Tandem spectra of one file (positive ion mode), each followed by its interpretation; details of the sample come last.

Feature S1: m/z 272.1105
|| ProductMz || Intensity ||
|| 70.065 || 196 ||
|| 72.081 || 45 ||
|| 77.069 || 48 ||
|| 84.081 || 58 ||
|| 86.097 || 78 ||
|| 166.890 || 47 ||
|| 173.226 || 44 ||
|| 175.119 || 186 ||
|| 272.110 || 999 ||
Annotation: Ion formula C10H19NNaO6+; adduct and structure open. This ion alone may not settle the call. tR 0.4 min.
Peak formulas, by exact mass: 70.065 = C4H8N+; 72.081 = C4H10N+; 84.081 = C5H10N+ (C5H9NaO6 lost); 86.097 = C5H12N+ (C5H7NaO6 lost); 272.110 = precursor

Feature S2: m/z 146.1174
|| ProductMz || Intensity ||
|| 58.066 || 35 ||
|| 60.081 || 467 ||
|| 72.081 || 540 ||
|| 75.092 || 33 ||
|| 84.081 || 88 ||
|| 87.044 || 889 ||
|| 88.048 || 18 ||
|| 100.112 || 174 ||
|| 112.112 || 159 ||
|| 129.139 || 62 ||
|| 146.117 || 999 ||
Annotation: Ion formula C7H16NO2+; adduct and structure open. tR 0.3 min.
Peak formulas, by exact mass: 60.081 = C3H10N+ (C4H6O2 lost); 72.081 = C4H10N+ (C3H6O2 lost); 84.081 = C5H10N+ (C2H6O2 lost); 87.044 = C4H7O2+ (C3H9N lost); 100.112 = C6H14N+ (CH2O2 lost); 146.117 = precursor

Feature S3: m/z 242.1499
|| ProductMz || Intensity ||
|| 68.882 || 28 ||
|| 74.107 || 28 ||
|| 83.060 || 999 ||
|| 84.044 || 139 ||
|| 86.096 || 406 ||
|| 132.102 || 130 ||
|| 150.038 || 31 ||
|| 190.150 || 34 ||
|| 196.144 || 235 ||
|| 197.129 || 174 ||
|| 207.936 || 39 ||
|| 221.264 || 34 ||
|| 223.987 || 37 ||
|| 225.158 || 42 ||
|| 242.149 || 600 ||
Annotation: Ion formula C11H20N3O3+; adduct and structure open. Class: Carboxylic acids and derivatives. tR 0.6 min.
Peak formulas, by exact mass: 83.060 = C4H7N2+ (C7H13NO3 lost); 84.044 = C4H6NO+ (C7H14N2O2 lost); 86.096 = C5H12N+ (C6H8N2O3 lost); 132.102 = C6H14NO2+ (C5H6N2O lost); 196.144 = C10H18N3O+ (CH2O2 lost); 197.129 = C10H17N2O2+ (CH3NO lost); 242.149 = precursor
Chance of each structure: Gln-Leu, CC(C)CC(NC(=O)C(N)CCC(N)=O)C(=O)O as [M+H-H2O]+: 0.08; CC(C)CC1NC(=O)C(CCC(N)=O)NC1=O as [M+H]+: 0.06; Gln-Ile, CCC(C)C(NC(=O)C(N)CCC(N)=O)C(=O)O as [M+H-H2O]+: 0.03; other: 0.83

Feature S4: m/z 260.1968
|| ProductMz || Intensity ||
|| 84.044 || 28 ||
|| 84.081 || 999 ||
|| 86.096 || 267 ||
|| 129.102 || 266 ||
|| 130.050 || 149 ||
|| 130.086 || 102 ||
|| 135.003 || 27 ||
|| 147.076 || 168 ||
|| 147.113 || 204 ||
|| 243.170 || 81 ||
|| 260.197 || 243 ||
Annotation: H-Lys-Leu-OH, CC(C)CC(NC(=O)C(N)CCCCN)C(=O)O or a close isomer (C12H25N3O3, [M+H]+). Class: Carboxylic acids and derivatives. tR 0.4 min.
Peak formulas, by exact mass: 84.081 = C5H10N+ (C7H16N2O3 lost); 86.096 = C5H12N+ (C7H14N2O3 lost); 129.102 = C6H13N2O+ (C6H13NO2 lost); 130.050 = C5H8NO3+ (C7H18N2 lost); 130.086 = C6H12NO2+ (C6H14N2O lost); 147.076 = C5H11N2O3+ (C7H15N lost); 147.113 = C6H15N2O2+ (C6H11NO lost); 243.170 = C12H23N2O3+ (NH3 lost); 260.197 = precursor
Chance of each structure for C12H25N3O3 [M+H]+: H-Lys-Leu-OH, CC(C)CC(NC(=O)C(N)CCCCN)C(=O)O: 0.46; Lysyl-Isoleucine, CCC(C)C(NC(=O)C(N)CCCCN)C(=O)O: 0.04; other: 0.50

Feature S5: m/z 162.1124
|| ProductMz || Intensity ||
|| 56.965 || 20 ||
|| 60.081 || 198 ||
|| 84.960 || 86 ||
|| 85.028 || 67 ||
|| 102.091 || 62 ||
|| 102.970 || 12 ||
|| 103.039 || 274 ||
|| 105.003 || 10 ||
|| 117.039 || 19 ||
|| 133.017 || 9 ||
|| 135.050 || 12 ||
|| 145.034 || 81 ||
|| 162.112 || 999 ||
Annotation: Ion formula C7H16NO3+; adduct and structure open. Class: Organonitrogen compounds. tR 0.3 min.
Peak formulas, by exact mass: 60.081 = C3H10N+ (C4H6O3 lost); 85.028 = C4H5O2+ (C3H11NO lost); 102.091 = C5H12NO+ (C2H4O2 lost); 103.039 = C4H7O3+ (C3H9N lost); 162.112 = precursor

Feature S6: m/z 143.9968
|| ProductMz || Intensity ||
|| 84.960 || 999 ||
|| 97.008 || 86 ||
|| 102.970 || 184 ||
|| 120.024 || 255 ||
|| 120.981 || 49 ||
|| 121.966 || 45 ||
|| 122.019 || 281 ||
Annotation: Unassigned. tR 1.5 min.

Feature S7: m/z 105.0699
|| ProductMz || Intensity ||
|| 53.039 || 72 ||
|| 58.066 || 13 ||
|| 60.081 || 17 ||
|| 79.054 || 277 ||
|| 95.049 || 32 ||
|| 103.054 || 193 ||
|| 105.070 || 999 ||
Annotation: Ion formula C8H9+; adduct and structure open. tR 0.7 min.
Peak formulas, by exact mass: 53.039 = C4H5+ (C4H4 lost); 79.054 = C6H7+ (C2H2 lost); 105.070 = precursor

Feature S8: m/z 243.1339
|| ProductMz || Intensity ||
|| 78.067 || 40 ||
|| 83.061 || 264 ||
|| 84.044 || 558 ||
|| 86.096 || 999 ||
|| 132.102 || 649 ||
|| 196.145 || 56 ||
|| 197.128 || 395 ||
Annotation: Ion formula C11H19N2O4+; adduct and structure open. Class: Carboxylic acids and derivatives. tR 0.6 min.
Peak formulas, by exact mass: 83.061 = C4H7N2+ (C7H12O4 lost); 84.044 = C4H6NO+ (C7H13NO3 lost); 86.096 = C5H12N+ (C6H7NO4 lost); 132.102 = C6H14NO2+ (C5H5NO2 lost); 197.128 = C10H17N2O2+ (CH2O2 lost)

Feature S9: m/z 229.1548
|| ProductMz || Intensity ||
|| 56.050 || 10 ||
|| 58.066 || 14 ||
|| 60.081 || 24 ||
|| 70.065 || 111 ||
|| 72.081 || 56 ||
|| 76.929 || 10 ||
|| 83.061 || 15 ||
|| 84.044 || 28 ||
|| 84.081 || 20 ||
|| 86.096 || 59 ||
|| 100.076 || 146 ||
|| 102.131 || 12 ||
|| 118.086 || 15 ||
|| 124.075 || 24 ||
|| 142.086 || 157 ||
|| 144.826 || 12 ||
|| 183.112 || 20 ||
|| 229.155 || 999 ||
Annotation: Ion formula C11H21N2O3+; adduct and structure open. Class: Carboxylic acids and derivatives. tR 0.4 min.
Peak formulas, by exact mass: 56.050 = C3H6N+ (C8H15NO3 lost); 58.066 = C3H8N+ (C8H13NO3 lost); 60.081 = C3H10N+ (C8H11NO3 lost); 70.065 = C4H8N+ (C7H13NO3 lost); 72.081 = C4H10N+ (C7H11NO3 lost); 83.061 = C4H7N2+ (C7H14O3 lost); 84.044 = C4H6NO+ (C7H15NO2 lost); 84.081 = C5H10N+ (C6H11NO3 lost); 86.096 = C5H12N+ (C6H9NO3 lost); 100.076 = C5H10NO+ (C6H11NO2 lost); 118.086 = C5H12NO2+ (C6H9NO lost); 124.075 = C7H10NO+ (C4H11NO2 lost); 142.086 = C7H12NO2+ (C4H9NO lost); 183.112 = C9H15N2O2+ (C2H6O lost); 229.155 = precursor

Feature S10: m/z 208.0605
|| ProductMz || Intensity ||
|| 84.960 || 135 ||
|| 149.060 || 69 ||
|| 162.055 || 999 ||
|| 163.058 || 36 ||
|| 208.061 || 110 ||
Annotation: Likely formula C10H9NO4 ([M+H]+, ion C10H10NO4+). tR 1.5 min.
Peak formulas, by exact mass: 149.060 = C9H9O2+ (CHNO2 lost); 162.055 = C9H8NO2+ (CH2O2 lost); 208.061 = precursor

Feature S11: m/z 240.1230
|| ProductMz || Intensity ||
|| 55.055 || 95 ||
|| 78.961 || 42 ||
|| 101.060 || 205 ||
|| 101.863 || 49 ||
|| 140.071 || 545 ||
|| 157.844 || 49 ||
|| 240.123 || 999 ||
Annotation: Ion formula C12H18NO4+; adduct and structure open. tR 1.1 min.
Peak formulas, by exact mass: 55.055 = C4H7+ (C8H11NO4 lost); 101.060 = C5H9O2+ (C7H9NO2 lost); 140.071 = C7H10NO2+ (C5H8O2 lost); 240.123 = precursor
Chance of each structure for C12H17NO4 [M+H]+: CCc1c(O)c(=O)ccn1CCCCC(=O)O (in silico): 0.17; other: 0.83

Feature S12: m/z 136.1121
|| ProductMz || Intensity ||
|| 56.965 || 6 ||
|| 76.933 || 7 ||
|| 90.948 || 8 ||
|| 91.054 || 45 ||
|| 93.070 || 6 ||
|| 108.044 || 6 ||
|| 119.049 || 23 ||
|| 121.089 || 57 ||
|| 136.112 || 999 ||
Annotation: Ion formula C9H14N+; adduct and structure open. tR 0.7 min.
Peak formulas, by exact mass: 91.054 = C7H7+ (C2H7N lost); 93.070 = C7H9+ (C2H5N lost); 121.089 = C8H11N+•; 136.112 = precursor

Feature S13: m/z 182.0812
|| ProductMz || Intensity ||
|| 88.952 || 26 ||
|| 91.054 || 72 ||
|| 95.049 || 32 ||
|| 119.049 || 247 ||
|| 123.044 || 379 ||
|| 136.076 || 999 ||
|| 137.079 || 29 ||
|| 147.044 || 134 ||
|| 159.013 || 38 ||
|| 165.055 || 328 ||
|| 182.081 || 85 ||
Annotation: Tyrosine, C9H11NO3, [M+H]+, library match (level 2). SMILES NC(Cc1ccc(O)cc1)C(=O)O Stereochemistry is not determined. Class: Organic acids and derivatives > Carboxylic acids and derivatives. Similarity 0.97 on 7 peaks. tR 0.4 min.
Peak formulas, by exact mass: 91.054 = C7H7+ (C2H5NO3 lost); 95.049 = C6H7O+ (C3H5NO2 lost); 119.049 = C8H7O+ (CH5NO2 lost); 123.044 = C7H7O2+ (C2H5NO lost); 136.076 = C8H10NO+ (CH2O2 lost); 147.044 = C9H7O2+ (H2O + NH3 lost); 165.055 = C9H9O3+ (NH3 lost); 182.081 = precursor

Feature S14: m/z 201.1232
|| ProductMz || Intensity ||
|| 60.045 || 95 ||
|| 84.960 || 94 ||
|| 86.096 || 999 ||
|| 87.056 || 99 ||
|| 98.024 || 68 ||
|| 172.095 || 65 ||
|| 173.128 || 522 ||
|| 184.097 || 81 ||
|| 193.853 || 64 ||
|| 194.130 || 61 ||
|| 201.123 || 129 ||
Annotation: Likely formula C9H16N2O3 ([M+H]+, ion C9H17N2O3+). Class: Carboxylic acids and derivatives. tR 0.5 min.
Peak formulas, by exact mass: 60.045 = C2H6NO+ (C7H11NO2 lost); 86.096 = C5H12N+ (C4H5NO3 lost); 87.056 = C3H7N2O+ (C6H10O2 lost); 98.024 = C4H4NO2+ (C5H13NO lost); 173.128 = C8H17N2O2+ (CO lost); 184.097 = C9H14NO3+ (NH3 lost); 201.123 = precursor
Chance of each structure for C9H16N2O3 [M+H]+: Cyclo-(Ile-Ser), CCC(C)C1NC(=O)C(CO)NC1=O: 0.15; CC(C)CC1N=C(O)C(CO)N=C1O: 0.15; other: 0.70

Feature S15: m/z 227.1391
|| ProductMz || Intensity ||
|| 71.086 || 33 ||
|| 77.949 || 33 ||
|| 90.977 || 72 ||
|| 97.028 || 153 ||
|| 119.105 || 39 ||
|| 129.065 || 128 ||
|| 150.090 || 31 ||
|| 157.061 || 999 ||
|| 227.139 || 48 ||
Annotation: Likely formula C11H18N2O3 ([M+H]+, ion C11H19N2O3+). Class: Azolidines. tR 1.6 min.
Peak formulas, by exact mass: 97.028 = C5H5O2+ (C6H14N2O lost); 129.065 = C5H9N2O2+ (C6H10O lost); 157.061 = C6H9N2O3+ (C5H10 lost); 227.139 = precursor
Chance of each structure for C11H18N2O3 [M+H]+: pentobarbital, CCCC(C)C1(CC)C(=O)NC(=O)NC1=O: 0.30; 5-ethyl-5-pentan-3-yl-1,3-diazinane-2,4,6-trione, CCC(CC)C1(CC)C(=O)NC(=O)NC1=O: 0.07; Amobarbital, CCC1(CCC(C)C)C(=O)N=C(O)NC1=O: 0.04; 5-ethyl-5-(2-methylbutan-2-yl)-1,3-diazinane-2,4,6-trione, CCC(C)(C)C1(CC)C(=O)NC(=O)NC1=O: 0.03; other: 0.56

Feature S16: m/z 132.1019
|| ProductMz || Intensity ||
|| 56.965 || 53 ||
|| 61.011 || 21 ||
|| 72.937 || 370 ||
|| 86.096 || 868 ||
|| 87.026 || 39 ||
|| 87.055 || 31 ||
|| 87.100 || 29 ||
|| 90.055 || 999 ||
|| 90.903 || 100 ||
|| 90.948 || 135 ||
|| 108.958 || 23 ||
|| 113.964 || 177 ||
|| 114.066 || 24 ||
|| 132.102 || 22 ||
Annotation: Ion formula C6H14NO2+; adduct and structure open. Class: Carboxylic acids and derivatives. Possibly formed in the source. tR 0.4 min.
Peak formulas, by exact mass: 86.096 = C5H12N+ (CH2O2 lost); 90.055 = C3H8NO2+ (C3H6 lost); 132.102 = precursor

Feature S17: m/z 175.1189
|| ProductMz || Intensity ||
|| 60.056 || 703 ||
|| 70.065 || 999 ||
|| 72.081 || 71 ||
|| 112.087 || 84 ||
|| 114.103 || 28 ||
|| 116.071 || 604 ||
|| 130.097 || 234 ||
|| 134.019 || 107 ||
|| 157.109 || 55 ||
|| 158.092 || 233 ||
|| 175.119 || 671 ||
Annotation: [M+H]+ of Arginine (C6H14N4O2); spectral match. N=C(N)NCCCC(N)C(=O)O Stereochemistry is not determined. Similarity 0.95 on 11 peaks. tR 0.3 min.
Peak formulas, by exact mass: 70.065 = C4H8N+ (C2H7N3O2 lost); 72.081 = C4H10N+ (C2H5N3O2 lost); 112.087 = C5H10N3+ (CH5NO2 lost); 114.103 = C5H12N3+ (CH3NO2 lost); 116.071 = C5H10NO2+ from *CCCC(N)C(=O)O; 130.097 = C5H12N3O+ (CH3NO lost); 157.109 = C6H13N4O+ (H2O lost); 158.092 = C6H12N3O2+ (NH3 lost); 175.119 = precursor

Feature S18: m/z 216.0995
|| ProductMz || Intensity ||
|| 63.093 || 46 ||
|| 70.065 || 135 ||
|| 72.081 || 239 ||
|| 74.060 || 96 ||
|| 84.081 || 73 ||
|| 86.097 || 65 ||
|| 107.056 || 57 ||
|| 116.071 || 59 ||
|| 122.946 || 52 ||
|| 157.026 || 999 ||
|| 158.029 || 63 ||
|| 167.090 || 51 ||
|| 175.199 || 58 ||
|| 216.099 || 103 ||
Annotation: Likely formula C11H15NO2 ([M+Na]+, ion C11H15NNaO2+). This ion alone may not settle the call. tR 0.5 min.
Peak formulas, by exact mass: 70.065 = C4H8N+ (C7H7NaO2 lost); 72.081 = C4H10N+ (C7H5NaO2 lost); 74.060 = C3H8NO+ (C8H7NaO lost); 84.081 = C5H10N+ (C6H5NaO2 lost); 86.097 = C5H12N+ (C6H3NaO2 lost); 116.071 = C5H10NO2+ (C6H5Na lost); 157.026 = C8H6NaO2+ (C3H9N lost); 216.099 = precursor

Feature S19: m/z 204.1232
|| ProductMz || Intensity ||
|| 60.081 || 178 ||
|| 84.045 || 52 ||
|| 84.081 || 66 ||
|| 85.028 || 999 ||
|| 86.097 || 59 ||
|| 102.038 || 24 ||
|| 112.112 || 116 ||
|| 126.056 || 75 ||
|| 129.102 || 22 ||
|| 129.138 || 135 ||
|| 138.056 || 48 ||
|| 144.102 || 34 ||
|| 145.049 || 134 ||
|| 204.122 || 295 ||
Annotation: Ion formula C9H18NO4+; adduct and structure open. tR 0.4 min.
Peak formulas, by exact mass: 60.081 = C3H10N+ (C6H8O4 lost); 84.045 = C4H6NO+ (C5H12O3 lost); 84.081 = C5H10N+ (C4H8O4 lost); 85.028 = C4H5O2+ (C5H13NO2 lost); 86.097 = C5H12N+ (C4H6O4 lost); 112.112 = C7H14N+ (C2H4O4 lost); 126.056 = C6H8NO2+ (C3H10O2 lost); 138.056 = C7H8NO2+ (C2H10O2 lost); 145.049 = C6H9O4+ (C3H9N lost); 204.122 = precursor

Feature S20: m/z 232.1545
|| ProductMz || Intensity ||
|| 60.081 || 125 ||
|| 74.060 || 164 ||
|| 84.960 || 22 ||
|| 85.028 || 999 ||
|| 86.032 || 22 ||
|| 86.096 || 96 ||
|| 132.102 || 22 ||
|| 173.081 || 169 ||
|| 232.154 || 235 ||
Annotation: CAR 4:0, C11H21NO4, [M+H]+; acylcarnitine by its class-specific fragments. tR 0.6 min.
Peak formulas, by exact mass: 60.081 = C3H10N+ (C8H12O4 lost); 74.060 = C3H8NO+ (C8H14O3 lost); 85.028 = C4H5O2+ (C7H17NO2 lost); 86.096 = C5H12N+ (C6H10O4 lost); 173.081 = C8H13O4+ (C3H9N lost); 232.154 = precursor

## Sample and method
Sample origin: Rattus
Acquired on: Q Exactive
Study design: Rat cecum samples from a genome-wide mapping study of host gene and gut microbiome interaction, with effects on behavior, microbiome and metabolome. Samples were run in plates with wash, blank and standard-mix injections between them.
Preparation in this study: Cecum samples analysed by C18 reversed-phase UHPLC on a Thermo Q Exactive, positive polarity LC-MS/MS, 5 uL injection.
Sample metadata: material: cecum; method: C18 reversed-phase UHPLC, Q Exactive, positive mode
Dataset: SEED - Rat Cecum
Tags: SEED, CMI, rat, cecum
MassIVE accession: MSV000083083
